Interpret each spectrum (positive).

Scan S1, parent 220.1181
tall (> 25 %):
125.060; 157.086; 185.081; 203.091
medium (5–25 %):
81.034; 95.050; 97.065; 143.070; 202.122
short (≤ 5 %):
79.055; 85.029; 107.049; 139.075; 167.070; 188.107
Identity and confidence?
C9H18NO5+; most likely C9H14O5 as [M+NH4]+. No structure assigned. (p = 0.99). Elutes at 4.0 min.
Fragment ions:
79.055 = C6H7+
81.034 = C5H5O+
95.050 = C6H7O+
97.065 = C6H9O+
125.060 = C7H9O2+ loss of C2H9NO3
143.070 = C7H11O3+ loss of C2H7NO2
157.086 = C8H13O3+ loss of CH5NO2
185.081 = C9H13O4+ loss of H2O + NH3
203.091 = C9H15O5+ loss of NH3

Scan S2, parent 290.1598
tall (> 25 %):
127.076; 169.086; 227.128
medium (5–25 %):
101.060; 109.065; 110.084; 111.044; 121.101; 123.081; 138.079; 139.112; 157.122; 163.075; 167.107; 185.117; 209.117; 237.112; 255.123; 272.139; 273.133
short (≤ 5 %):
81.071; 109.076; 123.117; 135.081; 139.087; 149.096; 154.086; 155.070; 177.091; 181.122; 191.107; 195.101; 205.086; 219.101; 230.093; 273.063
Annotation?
The ion is C13H24NO6+. (p = 0.99). Elutes at 4.0 min.
Fragment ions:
101.060 = C5H9O2+
109.065 = C7H9O+
111.044 = C6H7O2+
123.117 = C9H15+
127.076 = C7H11O2+
139.112 = C9H15O+
157.122 = C9H17O2+
163.075 = C10H11O2+
167.107 = C10H15O2+
169.086 = C9H13O3+
177.091 = C11H13O2+
185.117 = C10H17O3+
209.117 = C12H17O3+ loss of CH7NO3
227.128 = C12H19O4+ loss of CH5NO2
237.112 = C13H17O4+ loss of 2 H2O + NH3
255.123 = C13H19O5+ loss of H2O + NH3
273.133 = C13H21O6+ loss of NH3

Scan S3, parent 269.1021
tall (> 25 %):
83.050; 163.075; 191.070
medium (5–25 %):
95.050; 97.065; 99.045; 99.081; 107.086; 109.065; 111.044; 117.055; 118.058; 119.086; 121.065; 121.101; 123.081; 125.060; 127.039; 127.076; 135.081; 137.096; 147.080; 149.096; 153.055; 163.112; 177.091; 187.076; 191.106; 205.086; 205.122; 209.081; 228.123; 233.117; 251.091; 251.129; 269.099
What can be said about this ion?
The ion is C13H17O6+. (p = 0.98). Elutes at 4.0 min.
Fragment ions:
83.050 = C5H7O+
95.050 = C6H7O+
97.065 = C6H9O+
99.045 = C5H7O2+
99.081 = C6H11O+
107.086 = C8H11+
109.065 = C7H9O+
111.044 = C6H7O2+
117.055 = C5H9O3+
119.086 = C9H11+
121.065 = C8H9O+
125.060 = C7H9O2+
127.039 = C6H7O3+
127.076 = C7H11O2+
137.096 = C9H13O+
147.080 = C10H11O+
153.055 = C8H9O3+
163.075 = C10H11O2+
163.112 = C11H15O+
177.091 = C11H13O2+ loss of C2H4O4
187.076 = C12H11O2+ loss of CH6O4
191.070 = C11H11O3+ loss of C2H6O3
191.106 = C12H15O2+ loss of CH2O4
205.086 = C12H13O3+ loss of CH2O2 + H2O
209.081 = C11H13O4+ loss of C2H4O2
251.091 = C13H15O5+ loss of H2O
269.099 = C13H17O6+ (precursor)

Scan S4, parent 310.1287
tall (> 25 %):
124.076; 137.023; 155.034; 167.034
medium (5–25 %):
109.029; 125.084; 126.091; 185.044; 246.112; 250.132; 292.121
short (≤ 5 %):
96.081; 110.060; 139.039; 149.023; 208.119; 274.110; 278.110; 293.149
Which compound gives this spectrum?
The ion is C15H20NO6+. (p = 0.99). Elutes at 4.0 min.
Fragment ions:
96.081 = C6H10N+
109.029 = C6H5O2+
124.076 = C7H10NO+
126.091 = C7H12NO+
137.023 = C7H5O3+
149.023 = C8H5O3+
155.034 = C7H7O4+
167.034 = C8H7O4+
185.044 = C8H9O5+
246.112 = C14H16NO3+ loss of CH2O2 + H2O

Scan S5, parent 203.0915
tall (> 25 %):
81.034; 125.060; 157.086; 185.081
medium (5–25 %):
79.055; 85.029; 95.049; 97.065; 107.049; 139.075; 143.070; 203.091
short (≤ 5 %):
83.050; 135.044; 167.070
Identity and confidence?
The ion is C9H15O5+. (p = 1.00). Elutes at 4.0 min.
Fragment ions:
79.055 = C6H7+
81.034 = C5H5O+
85.029 = C4H5O2+
95.049 = C6H7O+
97.065 = C6H9O+
107.049 = C7H7O+ loss of C2H8O4
125.060 = C7H9O2+ loss of C2H6O3
139.075 = C8H11O2+ loss of CH2O2 + H2O
143.070 = C7H11O3+ loss of C2H4O2
157.086 = C8H13O3+ loss of CH2O2
167.070 = C9H11O3+ loss of 2 H2O
185.081 = C9H13O4+ loss of H2O
203.091 = C9H15O5+ (precursor)

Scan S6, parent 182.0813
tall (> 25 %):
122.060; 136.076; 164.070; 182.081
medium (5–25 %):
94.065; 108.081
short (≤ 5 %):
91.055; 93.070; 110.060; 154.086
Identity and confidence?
The ion is C9H12NO3+. (p = 0.99). Elutes at 3.9 min.
Fragment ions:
94.065 = C6H8N+ loss of C3H4O3
108.081 = C7H10N+ loss of C2H2O3
122.060 = C7H8NO+ loss of C2H4O2
136.076 = C8H10NO+ loss of CH2O2
154.086 = C8H12NO2+ loss of CO
164.070 = C9H10NO2+ loss of H2O
182.081 = C9H12NO3+ (precursor)

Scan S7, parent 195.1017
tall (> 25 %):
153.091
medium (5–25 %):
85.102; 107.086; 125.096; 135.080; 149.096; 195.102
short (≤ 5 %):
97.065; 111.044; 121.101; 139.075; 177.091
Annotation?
The ion is C11H15O3+. (p = 1.00). Elutes at 4.0 min.
Fragment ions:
107.086 = C8H11+ loss of C3H4O3
125.096 = C8H13O+ loss of C3H2O2
153.091 = C9H13O2+ loss of C2H2O
195.102 = C11H15O3+ (precursor)

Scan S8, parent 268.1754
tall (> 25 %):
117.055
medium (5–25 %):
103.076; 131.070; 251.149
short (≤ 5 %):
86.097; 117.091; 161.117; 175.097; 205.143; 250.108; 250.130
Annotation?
C11H26NO6+; most likely C11H22O6 as [M+NH4]+. No structure assigned. (p = 0.97). Elutes at 4.0 min.
Fragment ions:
103.076 = C5H11O2+
117.055 = C5H9O3+
131.070 = C6H11O3+
251.149 = C11H23O6+ loss of NH3

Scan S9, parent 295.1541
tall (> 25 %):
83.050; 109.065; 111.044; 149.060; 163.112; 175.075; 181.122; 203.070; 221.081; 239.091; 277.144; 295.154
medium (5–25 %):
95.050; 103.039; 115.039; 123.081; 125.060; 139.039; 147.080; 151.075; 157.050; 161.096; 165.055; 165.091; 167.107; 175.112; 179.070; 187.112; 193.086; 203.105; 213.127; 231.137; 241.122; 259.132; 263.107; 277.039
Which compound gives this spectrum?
C16H23O5+; most likely C16H22O5 as [M+H]+. No structure assigned. (p = 0.85). Elutes at 4.0 min.
Fragment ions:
83.050 = C5H7O+
95.050 = C6H7O+
103.039 = C4H7O3+
109.065 = C7H9O+
111.044 = C6H7O2+
115.039 = C5H7O3+
125.060 = C7H9O2+
139.039 = C7H7O3+
147.080 = C10H11O+
149.060 = C9H9O2+
151.075 = C9H11O2+
157.050 = C7H9O4+
161.096 = C11H13O+
163.112 = C11H15O+
165.055 = C9H9O3+
165.091 = C10H13O2+
167.107 = C10H15O2+
175.075 = C11H11O2+
175.112 = C12H15O+
179.070 = C10H11O3+
181.122 = C11H17O2+
187.112 = C13H15O+
193.086 = C11H13O3+
213.127 = C15H17O+ loss of CH6O4
221.081 = C12H13O4+ loss of C4H10O
239.091 = C12H15O5+ loss of C4H8
241.122 = C16H17O2+ loss of 3 H2O
259.132 = C16H19O3+ loss of 2 H2O
277.144 = C16H21O4+ loss of H2O
295.154 = C16H23O5+ (precursor)

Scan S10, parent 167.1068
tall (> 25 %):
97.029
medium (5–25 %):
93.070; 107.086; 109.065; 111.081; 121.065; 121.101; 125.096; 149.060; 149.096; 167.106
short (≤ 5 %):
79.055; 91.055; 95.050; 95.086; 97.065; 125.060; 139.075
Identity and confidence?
The ion is C10H15O2+. (p = 0.99). Elutes at 4.0 min.
Fragment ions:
91.055 = C7H7+ loss of C3H8O2
93.070 = C7H9+ loss of C3H6O2
97.029 = C5H5O2+ loss of C5H10
107.086 = C8H11+ loss of C2H4O2
109.065 = C7H9O+ loss of C3H6O
111.081 = C7H11O+ loss of C3H4O
121.065 = C8H9O+ loss of C2H6O
125.060 = C7H9O2+ loss of C3H6
125.096 = C8H13O+ loss of C2H2O
139.075 = C8H11O2+ loss of C2H4
167.106 = C10H15O2+ (precursor)

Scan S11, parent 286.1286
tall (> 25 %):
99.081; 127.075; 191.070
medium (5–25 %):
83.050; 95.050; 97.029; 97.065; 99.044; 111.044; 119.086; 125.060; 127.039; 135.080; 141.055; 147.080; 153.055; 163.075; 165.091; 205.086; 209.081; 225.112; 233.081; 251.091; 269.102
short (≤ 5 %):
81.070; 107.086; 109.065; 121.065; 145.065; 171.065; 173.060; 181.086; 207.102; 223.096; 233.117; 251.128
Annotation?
C13H20NO6+; most likely C13H16O6 as [M+NH4]+. No structure assigned. (p = 0.99). Elutes at 3.9 min.
Fragment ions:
83.050 = C5H7O+
95.050 = C6H7O+
97.029 = C5H5O2+
97.065 = C6H9O+
99.044 = C5H7O2+
99.081 = C6H11O+
111.044 = C6H7O2+
119.086 = C9H11+
125.060 = C7H9O2+
127.039 = C6H7O3+
127.075 = C7H11O2+
141.055 = C7H9O3+
147.080 = C10H11O+
153.055 = C8H9O3+
163.075 = C10H11O2+
165.091 = C10H13O2+
191.070 = C11H11O3+ loss of C2H9NO3
205.086 = C12H13O3+ loss of CH7NO3
207.102 = C12H15O3+ loss of CH5NO3
209.081 = C11H13O4+ loss of C2H7NO2
225.112 = C12H17O4+ loss of CH3NO2
233.081 = C13H13O4+ loss of 2 H2O + NH3
251.091 = C13H15O5+ loss of H2O + NH3
269.102 = C13H17O6+ loss of NH3

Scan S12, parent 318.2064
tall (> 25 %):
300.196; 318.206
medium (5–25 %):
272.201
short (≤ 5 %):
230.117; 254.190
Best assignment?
The ion is C19H28NO3+. (p = 1.00). Elutes at 4.0 min.
Fragment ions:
254.190 = C18H24N+ loss of CH2O2 + H2O
272.201 = C18H26NO+ loss of CH2O2
300.196 = C19H26NO2+ loss of H2O
318.206 = C19H28NO3+ (precursor)

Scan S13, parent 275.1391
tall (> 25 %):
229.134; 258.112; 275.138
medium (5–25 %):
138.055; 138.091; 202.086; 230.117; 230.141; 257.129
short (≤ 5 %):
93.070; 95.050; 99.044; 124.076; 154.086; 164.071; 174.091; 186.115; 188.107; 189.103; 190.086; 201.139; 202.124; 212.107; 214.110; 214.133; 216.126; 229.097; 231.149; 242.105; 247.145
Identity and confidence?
The ion is C15H19N2O3+. (p = 0.98). Elutes at 4.0 min.
Fragment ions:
138.055 = C7H8NO2+
138.091 = C8H12NO+
154.086 = C8H12NO2+
164.071 = C9H10NO2+
188.107 = C12H14NO+ loss of C3H5NO2
202.086 = C12H12NO2+ loss of C3H7NO
229.134 = C14H17N2O+ loss of CH2O2
230.117 = C14H16NO2+ loss of CH3NO
230.141 = C14H18N2O+•
231.149 = C14H19N2O+ loss of CO2
257.129 = C15H17N2O2+ loss of H2O
258.112 = C15H16NO3+ loss of NH3
275.138 = C15H19N2O3+ (precursor)

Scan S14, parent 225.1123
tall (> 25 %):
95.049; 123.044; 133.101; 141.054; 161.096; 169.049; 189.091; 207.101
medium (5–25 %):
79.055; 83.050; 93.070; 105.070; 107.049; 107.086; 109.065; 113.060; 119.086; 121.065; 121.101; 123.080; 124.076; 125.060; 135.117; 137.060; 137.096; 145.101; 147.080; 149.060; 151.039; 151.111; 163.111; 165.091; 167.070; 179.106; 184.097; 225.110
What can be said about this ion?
The ion is C12H17O4+. (p = 1.00). Elutes at 4.0 min.
Fragment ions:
79.055 = C6H7+
83.050 = C5H7O+
93.070 = C7H9+
95.049 = C6H7O+
105.070 = C8H9+
107.049 = C7H7O+
107.086 = C8H11+
109.065 = C7H9O+
113.060 = C6H9O2+
119.086 = C9H11+
121.065 = C8H9O+
123.044 = C7H7O2+
125.060 = C7H9O2+
135.117 = C10H15+ loss of C2H2O4
137.060 = C8H9O2+ loss of C4H8O2
137.096 = C9H13O+ loss of C3H4O3
141.054 = C7H9O3+ loss of C5H8O
147.080 = C10H11O+ loss of C2H6O3
149.060 = C9H9O2+ loss of C3H8O2
151.039 = C8H7O3+ loss of C4H10O
151.111 = C10H15O+ loss of C2H2O3
161.096 = C11H13O+ loss of CH2O2 + H2O
163.111 = C11H15O+ loss of CH2O3
165.091 = C10H13O2+ loss of C2H4O2
167.070 = C9H11O3+ loss of C3H6O
169.049 = C8H9O4+ loss of C4H8
179.106 = C11H15O2+ loss of CH2O2
189.091 = C12H13O2+ loss of 2 H2O
207.101 = C12H15O3+ loss of H2O
225.110 = C12H17O4+ (precursor)

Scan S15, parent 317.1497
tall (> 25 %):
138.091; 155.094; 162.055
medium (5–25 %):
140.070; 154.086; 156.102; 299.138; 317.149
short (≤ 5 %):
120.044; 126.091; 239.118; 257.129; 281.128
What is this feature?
The ion is C17H21N2O4+. (p = 1.00). Elutes at 3.9 min.
Fragment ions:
138.091 = C8H12NO+
140.070 = C7H10NO2+
154.086 = C8H12NO2+
156.102 = C8H14NO2+
162.055 = C9H8NO2+
299.138 = C17H19N2O3+ loss of H2O
317.149 = C17H21N2O4+ (precursor)

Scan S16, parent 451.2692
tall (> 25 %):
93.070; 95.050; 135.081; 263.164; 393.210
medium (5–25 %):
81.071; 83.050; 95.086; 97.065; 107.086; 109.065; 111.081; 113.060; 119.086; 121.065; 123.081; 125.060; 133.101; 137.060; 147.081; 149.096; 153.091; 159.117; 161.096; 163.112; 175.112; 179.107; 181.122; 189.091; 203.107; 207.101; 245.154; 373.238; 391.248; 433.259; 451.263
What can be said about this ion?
The ion is C25H39O7+. (p = 0.97). Elutes at 4.0 min.
Fragment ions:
81.071 = C6H9+
83.050 = C5H7O+
93.070 = C7H9+
95.050 = C6H7O+
95.086 = C7H11+
97.065 = C6H9O+
107.086 = C8H11+
109.065 = C7H9O+
111.081 = C7H11O+
113.060 = C6H9O2+
119.086 = C9H11+
121.065 = C8H9O+
125.060 = C7H9O2+
137.060 = C8H9O2+
147.081 = C10H11O+
153.091 = C9H13O2+
159.117 = C12H15+
161.096 = C11H13O+
163.112 = C11H15O+
175.112 = C12H15O+
179.107 = C11H15O2+
181.122 = C11H17O2+
189.091 = C12H13O2+
203.107 = C13H15O2+
207.101 = C12H15O3+
245.154 = C16H21O2+
263.164 = C16H23O3+
373.238 = C23H33O4+ loss of C2H6O3
391.248 = C23H35O5+ loss of C2H4O2
433.259 = C25H37O6+ loss of H2O

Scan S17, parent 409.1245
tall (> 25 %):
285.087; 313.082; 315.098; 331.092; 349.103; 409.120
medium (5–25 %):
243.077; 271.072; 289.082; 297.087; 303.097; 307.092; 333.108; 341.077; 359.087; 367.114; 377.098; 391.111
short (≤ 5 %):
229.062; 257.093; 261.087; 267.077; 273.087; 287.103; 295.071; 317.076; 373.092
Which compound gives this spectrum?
Ion C18H21N2O9+; neutral C18H20N2O9, RDBE 10; structure open. Elutes at 3.9 min.
Fragment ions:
243.077 = C13H11N2O3+
271.072 = C14H11N2O4+
273.087 = C14H13N2O4+
285.087 = C15H13N2O4+
289.082 = C14H13N2O5+
297.087 = C16H13N2O4+
303.097 = C15H15N2O5+
307.092 = C14H15N2O6+
313.082 = C16H13N2O5+ loss of C2H8O4
315.098 = C16H15N2O5+ loss of C2H6O4
317.076 = C15H13N2O6+ loss of C3H8O3
331.092 = C16H15N2O6+ loss of C2H6O3
333.108 = C16H17N2O6+ loss of C2H4O3
341.077 = C17H13N2O6+ loss of CH8O3
349.103 = C16H17N2O7+ loss of C2H4O2
359.087 = C17H15N2O7+ loss of CH6O2
367.114 = C16H19N2O8+ loss of C2H2O
377.098 = C17H17N2O8+ loss of CH4O
409.120 = C18H21N2O9+ (precursor)

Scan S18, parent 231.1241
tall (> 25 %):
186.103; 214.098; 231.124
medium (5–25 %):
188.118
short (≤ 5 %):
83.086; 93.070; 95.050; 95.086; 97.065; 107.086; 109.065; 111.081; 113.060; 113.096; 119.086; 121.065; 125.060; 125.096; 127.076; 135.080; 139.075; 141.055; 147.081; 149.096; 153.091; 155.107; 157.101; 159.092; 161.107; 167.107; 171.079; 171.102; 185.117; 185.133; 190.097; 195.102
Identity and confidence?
C12H15N4O+; most likely C12H14N4O as [M+H]+. No structure assigned. (p = 0.89). Elutes at 3.9 min.
Fragment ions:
93.070 = C7H9+
97.065 = C6H9O+
111.081 = C7H11O+
147.081 = C10H11O+ loss of C2H4N4
161.107 = C10H13N2+ loss of C2H2N2O
186.103 = C11H12N3+ loss of CH3NO
188.118 = C11H14N3+ loss of HNCO
190.097 = C10H12N3O+ loss of C2H3N
214.098 = C12H12N3O+ loss of NH3
231.124 = C12H15N4O+ (precursor)

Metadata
Source given for the study: Bacillariophyta
Instrument: Q Exactive
Preparation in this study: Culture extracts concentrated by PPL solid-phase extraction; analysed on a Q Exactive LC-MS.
This injection: extract: PPL solid-phase extraction
Study: Non-targeted metabolomics of diatom culture extracts
Accession: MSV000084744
